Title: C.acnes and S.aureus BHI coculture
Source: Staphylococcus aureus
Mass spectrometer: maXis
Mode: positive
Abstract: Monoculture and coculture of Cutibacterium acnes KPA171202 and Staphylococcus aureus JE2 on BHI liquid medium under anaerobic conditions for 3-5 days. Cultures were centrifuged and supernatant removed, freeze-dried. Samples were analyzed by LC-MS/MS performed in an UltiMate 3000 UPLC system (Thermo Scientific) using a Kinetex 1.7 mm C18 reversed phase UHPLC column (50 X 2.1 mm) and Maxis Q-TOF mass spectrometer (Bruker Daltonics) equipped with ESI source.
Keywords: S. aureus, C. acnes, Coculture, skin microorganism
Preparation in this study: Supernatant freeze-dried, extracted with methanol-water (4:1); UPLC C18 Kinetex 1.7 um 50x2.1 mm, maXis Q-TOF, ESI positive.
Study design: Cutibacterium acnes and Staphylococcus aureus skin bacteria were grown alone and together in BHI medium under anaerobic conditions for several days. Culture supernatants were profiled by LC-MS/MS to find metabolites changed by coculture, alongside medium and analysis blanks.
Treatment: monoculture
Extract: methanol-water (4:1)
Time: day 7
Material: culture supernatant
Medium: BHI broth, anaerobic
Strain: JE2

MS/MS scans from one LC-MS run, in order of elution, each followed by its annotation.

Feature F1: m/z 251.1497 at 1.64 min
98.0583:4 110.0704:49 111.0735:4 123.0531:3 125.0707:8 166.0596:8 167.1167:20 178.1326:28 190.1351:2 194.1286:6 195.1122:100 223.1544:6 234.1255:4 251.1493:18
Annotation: Ion formula C12H19N4O2+; adduct and structure open. Likely class: Carboxylic acids and derivatives.
Assigned peaks: 110.0704 = C5H8N3+; 125.0707 = C6H9N2O+; 166.0596 = C7H8N3O2+; 167.1167 = C9H15N2O+; 178.1326 = C10H16N3+; 194.1286 = C10H16N3O+; 195.1122 = C10H15N2O2+; 223.1544 = C11H19N4O+; 251.1493 = C12H19N4O2+ (precursor)

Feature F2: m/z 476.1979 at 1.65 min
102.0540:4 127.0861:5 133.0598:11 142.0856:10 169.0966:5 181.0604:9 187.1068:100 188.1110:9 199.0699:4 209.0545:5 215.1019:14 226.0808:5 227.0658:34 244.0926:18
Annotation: Ion formula C18H30N5O10+; adduct and structure open. Likely class: Polypeptides.
Assigned peaks: 102.0540 = C4H8NO2+; 127.0861 = C6H11N2O+; 133.0598 = C4H9N2O3+; 142.0856 = C7H12NO2+; 169.0966 = C8H13N2O2+; 181.0604 = C8H9N2O3+; 187.1068 = C8H15N2O3+; 199.0699 = C8H11N2O4+; 209.0545 = C9H9N2O4+; 215.1019 = C9H15N2O4+; 226.0808 = C9H12N3O4+; 227.0658 = C9H11N2O5+; 244.0926 = C9H14N3O5+

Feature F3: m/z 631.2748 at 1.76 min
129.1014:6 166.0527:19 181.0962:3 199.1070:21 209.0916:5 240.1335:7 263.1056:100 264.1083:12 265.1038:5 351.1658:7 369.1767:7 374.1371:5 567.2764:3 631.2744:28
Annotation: Likely formula C26H42N6O10S ([M+H]+, ion C26H43N6O10S+). Likely class: Polypeptides.
Assigned peaks: 129.1014 = C6H13N2O+; 166.0527 = C5H12NO3S+; 199.1070 = C9H15N2O3+; 209.0916 = C10H13N2O3+; 240.1335 = C11H18N3O3+; 351.1658 = C16H23N4O5+; 631.2744 = C26H43N6O10S+ (precursor)
Structure candidates for C26H42N6O10S [M+H]+, most likely first: CS(=O)CCC(NC(=O)C1CCCN1C(=O)C(CCC(=O)O)NC(=O)C(CCCCN)NC(=O)C1CCC(=O)N1)C(=O)O (in silico) 0.23; not listed 0.77

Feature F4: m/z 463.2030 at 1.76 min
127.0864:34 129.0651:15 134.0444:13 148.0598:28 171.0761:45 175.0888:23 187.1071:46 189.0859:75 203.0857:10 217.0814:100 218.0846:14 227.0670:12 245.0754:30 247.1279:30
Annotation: Likely formula C18H30N4O10 ([M+H]+, ion C18H31N4O10+).
Assigned peaks: 127.0864 = C6H11N2O+; 129.0651 = C5H9N2O2+; 134.0444 = C4H8NO4+; 148.0598 = C5H10NO4+; 171.0761 = C7H11N2O3+; 187.1071 = C8H15N2O3+; 189.0859 = C7H13N2O4+; 217.0814 = C8H13N2O5+; 227.0670 = C12H9N3O2+•; 245.0754 = C9H13N2O6+; 247.1279 = C10H19N2O5+
Structure candidates for C18H30N4O10 [M+H]+, most likely first: CC(C)C(NC(=O)C(CC(=O)O)NC(=O)C(N)C(C)O)C(=O)NC(CCC(=O)O)C(=O)O (in silico) 0.10; not listed 0.90

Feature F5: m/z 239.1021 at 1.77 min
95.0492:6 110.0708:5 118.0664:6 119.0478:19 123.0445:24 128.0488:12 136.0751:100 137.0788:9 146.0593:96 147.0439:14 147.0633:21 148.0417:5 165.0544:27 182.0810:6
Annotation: [M+H]+ of C11H14N2O4: Gly-Tyr, NCC(=O)NC(Cc1ccc(O)cc1)C(=O)O, or an isomer much like it. Likely class: Carboxylic acids and derivatives.
Assigned peaks: 95.0492 = C6H7O+; 119.0478 = C8H7O+; 128.0488 = C9H6N+; 136.0751 = C8H10NO+; 146.0593 = C9H8NO+; 147.0439 = C9H7O2+; 165.0544 = C9H9O3+; 182.0810 = C9H12NO3+
Structure candidates for C11H14N2O4 [M+H]+, most likely first: Gly-Tyr, NCC(=O)NC(Cc1ccc(O)cc1)C(=O)O 0.90; not listed 0.10

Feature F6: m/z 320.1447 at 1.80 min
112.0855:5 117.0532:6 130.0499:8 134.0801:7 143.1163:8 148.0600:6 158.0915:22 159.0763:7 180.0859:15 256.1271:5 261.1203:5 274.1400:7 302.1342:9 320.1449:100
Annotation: C12H22N3O7+ fits the precursor and fragments; [M+H]+ of C12H21N3O7. Structure not assigned.
Assigned peaks: 112.0855 = C5H10N3+; 130.0499 = C5H8NO3+; 134.0801 = C5H12NO3+; 143.1163 = C7H15N2O+; 148.0600 = C5H10NO4+; 158.0915 = C6H12N3O2+; 159.0763 = C6H11N2O3+; 180.0859 = C6H14NO5+; 256.1271 = C11H18N3O4+; 302.1342 = C12H20N3O6+; 320.1449 = C12H22N3O7+ (precursor)

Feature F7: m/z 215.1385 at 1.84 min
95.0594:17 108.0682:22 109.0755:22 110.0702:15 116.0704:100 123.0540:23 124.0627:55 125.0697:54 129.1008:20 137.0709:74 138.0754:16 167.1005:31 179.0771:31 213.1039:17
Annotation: Ion formula C10H19N2O3+; adduct and structure open. Likely class: Carboxylic acids and derivatives. May be an in-source fragment.
Assigned peaks: 95.0594 = C5H7N2+; 108.0682 = C6H8N2+•; 109.0755 = C6H9N2+; 116.0704 = C5H10NO2+; 124.0627 = C6H8N2O+•; 125.0697 = C6H9N2O+; 129.1008 = C6H13N2O+; 137.0709 = C7H9N2O+

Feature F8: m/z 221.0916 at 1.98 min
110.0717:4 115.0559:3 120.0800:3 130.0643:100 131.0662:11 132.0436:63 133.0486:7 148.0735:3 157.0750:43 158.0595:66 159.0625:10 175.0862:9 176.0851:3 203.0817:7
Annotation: Likely formula C11H12N2O3 ([M+H]+, ion C11H13N2O3+).
Assigned peaks: 130.0643 = C9H8N+; 132.0436 = C8H6NO+; 157.0750 = C10H9N2+; 158.0595 = C10H8NO+; 175.0862 = C10H11N2O+
Structure candidates for C11H12N2O3 [M+H]+, most likely first: Oxindolylalanine, NC(CC1C(=O)Nc2ccccc21)C(=O)O 0.39; 2-amino-3-(3-hydroxyindol-3-yl)propanoic acid, NC(CC1(O)C=Nc2ccccc21)C(=O)O 0.05; 2-(3-amino-2-oxo-3,4-dihydro-1H-quinolin-4-yl)acetic acid, NC1C(=O)Nc2ccccc2C1CC(=O)O 0.04; NC1CC2(O)C(O)c3ccccc3N2C1=O (in silico) 0.03; not listed 0.49

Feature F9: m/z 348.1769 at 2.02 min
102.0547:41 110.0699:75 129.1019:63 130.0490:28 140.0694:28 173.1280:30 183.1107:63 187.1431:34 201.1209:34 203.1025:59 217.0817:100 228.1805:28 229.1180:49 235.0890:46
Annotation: Likely formula C14H25N3O7 ([M+H]+, ion C14H26N3O7+).
Assigned peaks: 102.0547 = C4H8NO2+; 110.0699 = C5H8N3+; 129.1019 = C6H13N2O+; 130.0490 = C5H8NO3+; 140.0694 = C7H10NO2+; 173.1280 = C8H17N2O2+; 187.1431 = C9H19N2O2+; 203.1025 = C8H15N2O4+; 217.0817 = C8H13N2O5+; 229.1180 = C10H17N2O4+

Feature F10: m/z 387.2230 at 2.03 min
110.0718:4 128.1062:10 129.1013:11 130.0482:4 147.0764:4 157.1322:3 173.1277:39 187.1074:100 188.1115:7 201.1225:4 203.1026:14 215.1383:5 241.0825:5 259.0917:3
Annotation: Likely formula C17H30N4O6 ([M+H]+, ion C17H31N4O6+).
Assigned peaks: 128.1062 = C7H14NO+; 129.1013 = C6H13N2O+; 173.1277 = C8H17N2O2+; 187.1074 = C8H15N2O3+; 201.1225 = C9H17N2O3+; 203.1026 = C8H15N2O4+; 215.1383 = C10H19N2O3+
Structure candidates for C17H30N4O6 [M+H]+, most likely first: CCC(C)C(NC(=O)C(N)CO)C(=O)N1CCCC1C(=O)NC(C)C(=O)O (in silico) 0.08; CC(C)CC(NC(=O)C(N)CO)C(=O)N1CCCC1C(=O)NC(C)C(=O)O (in silico) 0.07; CC(NC(=O)C1CCCN1C(=O)C(NC(=O)C(N)C(C)O)C(C)C)C(=O)O (in silico) 0.03; not listed 0.82

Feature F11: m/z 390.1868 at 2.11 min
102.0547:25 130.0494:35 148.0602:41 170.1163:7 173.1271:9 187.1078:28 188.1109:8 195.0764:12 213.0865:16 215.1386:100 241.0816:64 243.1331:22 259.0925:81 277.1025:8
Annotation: Likely formula C16H27N3O8 ([M+H]+, ion C16H28N3O8+).
Assigned peaks: 102.0547 = C4H8NO2+; 130.0494 = C5H8NO3+; 148.0602 = C5H10NO4+; 170.1163 = C9H16NO2+; 173.1271 = C8H17N2O2+; 187.1078 = C8H15N2O3+; 195.0764 = C9H11N2O3+; 213.0865 = C9H13N2O4+; 215.1386 = C10H19N2O3+; 241.0816 = C10H13N2O5+; 243.1331 = C11H19N2O4+; 277.1025 = C10H17N2O7+
Structure candidates for C16H27N3O8 [M+H]+, most likely first: Ile-Glu-Glu, CCC(C)C(N)C(=O)NC(CCC(=O)O)C(=O)NC(CCC(=O)O)C(=O)O 0.08; Leu-Glu-Glu, CC(C)CC(N)C(=O)NC(CCC(=O)O)C(=O)NC(CCC(=O)O)C(=O)O 0.08; not listed 0.84

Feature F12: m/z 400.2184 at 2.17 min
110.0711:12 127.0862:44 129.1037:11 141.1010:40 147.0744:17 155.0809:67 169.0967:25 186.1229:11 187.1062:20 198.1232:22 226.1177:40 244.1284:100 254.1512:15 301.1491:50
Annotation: Likely formula C17H29N5O6 ([M+H]+, ion C17H30N5O6+). Likely class: Polypeptides.
Assigned peaks: 110.0711 = C5H8N3+; 127.0862 = C6H11N2O+; 141.1010 = C7H13N2O+; 155.0809 = C7H11N2O2+; 169.0967 = C8H13N2O2+; 186.1229 = C8H16N3O2+; 187.1062 = C8H15N2O3+; 198.1232 = C9H16N3O2+; 226.1177 = C10H16N3O3+; 244.1284 = C10H18N3O4+; 301.1491 = C12H21N4O5+
Structure candidates for C17H29N5O6 [M+H]+, most likely first: CC(NC(=O)C1CCCN1C(=O)CNC(=O)C(N)C(C)C)C(=O)NCC(=O)O (in silico) 0.23; not listed 0.77

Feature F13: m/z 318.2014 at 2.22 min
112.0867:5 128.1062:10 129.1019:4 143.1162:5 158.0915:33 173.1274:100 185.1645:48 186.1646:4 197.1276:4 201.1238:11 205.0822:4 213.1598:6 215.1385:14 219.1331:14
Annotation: Likely formula C14H27N3O5 ([M+H]+, ion C14H28N3O5+).
Assigned peaks: 112.0867 = C5H10N3+; 128.1062 = C7H14NO+; 129.1019 = C6H13N2O+; 158.0915 = C6H12N3O2+; 173.1274 = C8H17N2O2+; 185.1645 = C10H21N2O+; 213.1598 = C11H21N2O2+; 215.1385 = C10H19N2O3+; 219.1331 = C9H19N2O4+

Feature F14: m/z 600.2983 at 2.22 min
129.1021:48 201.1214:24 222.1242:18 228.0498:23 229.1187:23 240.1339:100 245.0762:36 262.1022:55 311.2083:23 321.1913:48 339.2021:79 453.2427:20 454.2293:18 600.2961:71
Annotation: Likely formula C25H41N7O10 ([M+H]+, ion C25H42N7O10+). Likely class: Peptidomimetics.
Assigned peaks: 129.1021 = C6H13N2O+; 222.1242 = C13H18O3+•; 229.1187 = C11H13N6+; 240.1339 = C11H18N3O3+; 262.1022 = C9H16N3O6+; 321.1913 = C16H25N4O3+; 339.2021 = C16H27N4O4+; 600.2961 = C25H42N7O10+ (precursor)
Structure candidates for C25H41N7O10 [M+H]+, most likely first: CC(C)C(NC(=O)C(CCCCN)NC(=O)C1CCC(=O)N1)C(=O)NC(CC(N)=O)C(=O)NC(CCC(=O)O)C(=O)O (in silico) 0.15; not listed 0.85

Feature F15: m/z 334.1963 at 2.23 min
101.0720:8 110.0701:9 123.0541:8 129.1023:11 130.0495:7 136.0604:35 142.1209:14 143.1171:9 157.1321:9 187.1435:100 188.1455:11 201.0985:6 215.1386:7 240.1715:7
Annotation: Likely formula C14H27N3O6 ([M+H]+, ion C14H28N3O6+).
Assigned peaks: 110.0701 = C5H8N3+; 123.0541 = C6H7N2O+; 129.1023 = C6H13N2O+; 130.0495 = C5H8NO3+; 136.0604 = C4H10NO4+; 143.1171 = C7H15N2O+; 157.1321 = C8H17N2O+; 187.1435 = C9H19N2O2+; 215.1386 = C10H19N2O3+

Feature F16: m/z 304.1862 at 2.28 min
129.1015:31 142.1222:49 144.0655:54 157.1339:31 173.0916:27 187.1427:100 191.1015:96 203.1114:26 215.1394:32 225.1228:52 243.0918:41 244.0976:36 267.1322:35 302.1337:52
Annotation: Likely formula C13H25N3O5 ([M+H]+, ion C13H26N3O5+).
Assigned peaks: 129.1015 = C6H13N2O+; 142.1222 = C8H16NO+; 144.0655 = C6H10NO3+; 173.0916 = C7H13N2O3+; 187.1427 = C9H19N2O2+; 191.1015 = C7H15N2O4+; 225.1228 = C11H17N2O3+

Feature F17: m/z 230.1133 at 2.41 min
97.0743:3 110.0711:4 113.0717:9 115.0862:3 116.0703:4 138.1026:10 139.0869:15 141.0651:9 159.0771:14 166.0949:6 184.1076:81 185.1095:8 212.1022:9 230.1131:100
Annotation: Likely formula C9H15N3O4 ([M+H]+, ion C9H16N3O4+). Likely class: Carboxylic acids and derivatives.
Assigned peaks: 110.0711 = C5H8N3+; 115.0862 = C5H11N2O+; 116.0703 = C5H10NO2+; 138.1026 = C7H12N3+; 139.0869 = C7H11N2O+; 141.0651 = C6H9N2O2+; 184.1076 = C8H14N3O2+; 212.1022 = C9H14N3O3+; 230.1131 = C9H16N3O4+ (precursor)

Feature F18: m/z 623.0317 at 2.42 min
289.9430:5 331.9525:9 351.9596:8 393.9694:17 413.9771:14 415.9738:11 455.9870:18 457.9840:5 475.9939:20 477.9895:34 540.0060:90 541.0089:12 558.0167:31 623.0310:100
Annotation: Unknown.

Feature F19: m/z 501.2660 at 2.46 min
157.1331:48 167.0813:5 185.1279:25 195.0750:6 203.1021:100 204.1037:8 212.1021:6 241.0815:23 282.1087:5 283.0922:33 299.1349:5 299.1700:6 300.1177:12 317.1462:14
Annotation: Likely formula C21H36N6O8 ([M+H]+, ion C21H37N6O8+).
Assigned peaks: 157.1331 = C8H17N2O+; 167.0813 = C8H11N2O2+; 185.1279 = C9H17N2O2+; 195.0750 = C9H11N2O3+; 212.1021 = C9H14N3O3+; 283.0922 = C12H15N2O6+; 300.1177 = C12H18N3O6+; 317.1462 = C14H23NO7+•
Structure candidates for C21H36N6O8 [M+H]+, most likely first: CC(C)CC(NC(=O)C(C)N)C(=O)NC(CC(N)=O)C(=O)N1CCCC1C(=O)NC(CO)C(=O)O (in silico) 0.07; CCC(C)C(NC(=O)C(C)N)C(=O)NC(CC(N)=O)C(=O)N1CCCC1C(=O)NC(CO)C(=O)O (in silico) 0.04; not listed 0.89

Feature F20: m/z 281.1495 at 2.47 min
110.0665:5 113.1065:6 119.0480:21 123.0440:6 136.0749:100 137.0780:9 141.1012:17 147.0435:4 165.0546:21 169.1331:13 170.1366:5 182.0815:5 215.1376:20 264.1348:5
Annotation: Likely formula C14H20N2O4 ([M+H]+, ion C14H21N2O4+). Likely class: Carboxylic acids and derivatives.
Assigned peaks: 113.1065 = C6H13N2+; 119.0480 = C8H7O+; 123.0440 = C7H7O2+; 136.0749 = C8H10NO+; 141.1012 = C7H13N2O+; 147.0435 = C9H7O2+; 165.0546 = C9H9O3+; 169.1331 = C9H17N2O+; 215.1376 = C10H19N2O3+
Structure candidates for C14H20N2O4 [M+H]+, most likely first: Val-Tyr, CC(C)C(N)C(=O)NC(Cc1ccc(O)cc1)C(=O)O 0.06; 2-(5-aminopentanoylamino)-3-(4-hydroxyphenyl)propanoic acid, NCCCCC(=O)NC(Cc1ccc(O)cc1)C(=O)O 0.06; Tyrosyl-Valine, CC(C)C(NC(=O)C(N)Cc1ccc(O)cc1)C(=O)O 0.04; not listed 0.84

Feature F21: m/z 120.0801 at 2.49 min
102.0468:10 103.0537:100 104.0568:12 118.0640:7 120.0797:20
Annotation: Ion formula C8H10N+; adduct and structure open.
Assigned peaks: 103.0537 = C8H7+; 120.0797 = C8H10N+ (precursor)

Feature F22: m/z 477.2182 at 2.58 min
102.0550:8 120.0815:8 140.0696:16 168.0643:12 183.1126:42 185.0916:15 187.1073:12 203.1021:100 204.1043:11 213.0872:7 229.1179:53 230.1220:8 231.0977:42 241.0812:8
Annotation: Likely formula C19H32N4O10 ([M+H]+, ion C19H33N4O10+).
Assigned peaks: 102.0550 = C4H8NO2+; 140.0696 = C7H10NO2+; 168.0643 = C8H10NO3+; 183.1126 = C9H15N2O2+; 185.0916 = C8H13N2O3+; 187.1073 = C8H15N2O3+; 203.1021 = C8H15N2O4+; 229.1179 = C10H17N2O4+; 241.0812 = C10H13N2O5+
Structure candidates for C19H32N4O10 [M+H]+, most likely first: CC(C)C(NC(=O)C(CCC(=O)O)NC(=O)C(CCC(=O)O)NC(=O)C(N)C(C)O)C(=O)O (in silico) 0.14; not listed 0.86

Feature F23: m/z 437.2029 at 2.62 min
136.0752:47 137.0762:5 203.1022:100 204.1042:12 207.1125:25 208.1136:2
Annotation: Likely formula C20H28N4O7 ([M+H]+, ion C20H29N4O7+). Likely class: Polypeptides.
Assigned peaks: 136.0752 = C8H10NO+; 203.1022 = C8H15N2O4+; 207.1125 = C11H15N2O2+
Structure candidates for C20H28N4O7 [M+H]+, most likely first: CC(N)C(=O)NC(Cc1ccc(O)cc1)C(=O)N1CCCC1C(=O)NC(CO)C(=O)O (in silico) 0.21; not listed 0.79

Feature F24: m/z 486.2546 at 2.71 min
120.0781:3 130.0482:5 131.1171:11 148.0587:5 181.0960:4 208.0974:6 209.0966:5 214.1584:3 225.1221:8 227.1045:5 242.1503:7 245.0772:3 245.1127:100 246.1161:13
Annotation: Ion formula C21H36N5O8+; adduct and structure open.
Assigned peaks: 131.1171 = C6H15N2O+; 225.1221 = C11H17N2O3+; 245.1127 = C10H17N2O5+

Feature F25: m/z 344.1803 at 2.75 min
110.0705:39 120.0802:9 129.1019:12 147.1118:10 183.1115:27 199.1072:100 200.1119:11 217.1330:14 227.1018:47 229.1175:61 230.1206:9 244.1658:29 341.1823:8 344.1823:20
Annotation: Likely formula C15H25N3O6 ([M+H]+, ion C15H26N3O6+). Likely class: Carboxylic acids and derivatives.
Assigned peaks: 110.0705 = C5H8N3+; 120.0802 = C8H10N+; 129.1019 = C6H13N2O+; 147.1118 = C6H15N2O2+; 183.1115 = C9H15N2O2+; 199.1072 = C9H15N2O3+; 217.1330 = C13H17N2O+; 227.1018 = C10H15N2O4+; 229.1175 = C10H17N2O4+; 344.1823 = C15H26N3O6+ (precursor)

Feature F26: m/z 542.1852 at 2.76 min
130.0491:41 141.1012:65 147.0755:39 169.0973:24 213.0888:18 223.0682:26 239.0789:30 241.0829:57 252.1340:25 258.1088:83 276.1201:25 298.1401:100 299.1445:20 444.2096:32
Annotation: Likely formula C18H32N5O12P ([M+H]+, ion C18H33N5O12P+). Likely class: Polypeptides.
Assigned peaks: 130.0491 = C5H8NO3+; 141.1012 = C7H13N2O+; 147.0755 = C5H11N2O3+; 258.1088 = C8H21NO6P+

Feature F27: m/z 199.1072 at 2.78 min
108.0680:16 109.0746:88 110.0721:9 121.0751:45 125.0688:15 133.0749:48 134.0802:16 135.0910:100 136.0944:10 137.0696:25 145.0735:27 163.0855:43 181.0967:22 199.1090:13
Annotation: Likely formula C9H14N2O3 ([M+H]+, ion C9H15N2O3+).
Assigned peaks: 108.0680 = C6H8N2+•; 109.0746 = C6H9N2+; 121.0751 = C7H9N2+; 133.0749 = C8H9N2+; 135.0910 = C8H11N2+; 137.0696 = C7H9N2O+; 163.0855 = C9H11N2O+; 181.0967 = C9H13N2O2+; 199.1090 = C9H15N2O3+ (precursor)
Structure candidates for C9H14N2O3 [M+H]+, most likely first: 2-Methyl-3-(2',3',4'-trihydroxybutyl)pyrazine, Cc1nccnc1CC(O)C(O)CO 0.19; 4-(6-methylpyrazin-2-yl)butane-1,2,3-triol, Cc1cncc(CC(O)C(O)CO)n1 0.17; not listed 0.64

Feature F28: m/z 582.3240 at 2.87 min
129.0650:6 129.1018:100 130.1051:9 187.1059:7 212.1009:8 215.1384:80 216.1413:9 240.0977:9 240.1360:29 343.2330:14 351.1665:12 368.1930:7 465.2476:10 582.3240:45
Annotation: Likely formula C26H43N7O8 ([M+H]+, ion C26H44N7O8+). Likely class: Polypeptides.
Assigned peaks: 129.0650 = C5H9N2O2+; 129.1018 = C6H13N2O+; 215.1384 = C10H19N2O3+; 240.1360 = C14H16N4+•; 343.2330 = C16H31N4O4+; 351.1665 = C18H25NO6+•; 582.3240 = C26H44N7O8+ (precursor)

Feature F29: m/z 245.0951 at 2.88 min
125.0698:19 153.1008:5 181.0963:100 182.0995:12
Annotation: Ion formula C10H17N2O3S+; adduct and structure open. Likely class: Carboxylic acids and derivatives.
Assigned peaks: 125.0698 = C6H9N2O+; 153.1008 = C8H13N2O+; 181.0963 = C9H13N2O2+

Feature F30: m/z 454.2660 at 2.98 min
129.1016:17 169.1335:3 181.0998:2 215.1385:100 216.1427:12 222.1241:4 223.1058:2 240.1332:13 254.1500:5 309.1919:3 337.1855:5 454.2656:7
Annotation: Likely formula C21H35N5O6 ([M+H]+, ion C21H36N5O6+). Likely class: Polypeptides.
Assigned peaks: 129.1016 = C6H13N2O+; 215.1385 = C10H19N2O3+; 240.1332 = C11H18N3O3+; 337.1855 = C16H25N4O4+; 454.2656 = C21H36N5O6+ (precursor)
Structure candidates for C21H35N5O6 [M+H]+, most likely first: CC(C)C(NC(=O)C1CCCN1C(=O)C(CCCCN)NC(=O)C1CCC(=O)N1)C(=O)O (in silico) 0.22; not listed 0.78

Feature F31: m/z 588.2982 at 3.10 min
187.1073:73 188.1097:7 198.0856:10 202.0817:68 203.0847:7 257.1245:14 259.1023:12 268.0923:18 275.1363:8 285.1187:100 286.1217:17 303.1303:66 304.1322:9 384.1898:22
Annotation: Likely formula C24H41N7O10 ([M+H]+, ion C24H42N7O10+). Likely class: Carboxylic acids and derivatives.
Assigned peaks: 187.1073 = C8H15N2O3+; 198.0856 = C8H12N3O3+; 257.1245 = C12H19NO5+•; 285.1187 = C11H17N4O5+; 384.1898 = C21H26N3O4+

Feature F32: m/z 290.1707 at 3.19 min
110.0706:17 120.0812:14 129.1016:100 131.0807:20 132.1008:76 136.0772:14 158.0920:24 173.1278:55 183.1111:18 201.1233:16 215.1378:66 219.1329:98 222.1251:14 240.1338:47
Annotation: Likely formula C12H23N3O5 ([M+H]+, ion C12H24N3O5+).
Assigned peaks: 110.0706 = C5H8N3+; 120.0812 = C8H10N+; 129.1016 = C6H13N2O+; 131.0807 = C5H11N2O2+; 132.1008 = C6H14NO2+; 158.0920 = C6H12N3O2+; 173.1278 = C8H17N2O2+; 183.1111 = C9H15N2O2+; 201.1233 = C9H17N2O3+; 215.1378 = C10H19N2O3+; 219.1329 = C9H19N2O4+; 240.1338 = C11H18N3O3+

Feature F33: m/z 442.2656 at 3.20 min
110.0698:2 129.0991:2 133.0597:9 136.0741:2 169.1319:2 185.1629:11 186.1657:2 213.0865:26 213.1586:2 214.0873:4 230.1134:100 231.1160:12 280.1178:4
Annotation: Likely formula C20H35N5O6 ([M+H]+, ion C20H36N5O6+).
Assigned peaks: 133.0597 = C4H9N2O3+; 213.0865 = C9H13N2O4+; 230.1134 = C9H16N3O4+
Structure candidates for C20H35N5O6 [M+H]+, most likely first: CCC(C)C(N)C(=O)NC(C(=O)N1CCCC1C(=O)NC(CC(N)=O)C(=O)O)C(C)C (in silico) 0.10; CC(C)CC(N)C(=O)NC(C(=O)N1CCCC1C(=O)NC(CC(N)=O)C(=O)O)C(C)C (in silico) 0.07; not listed 0.83
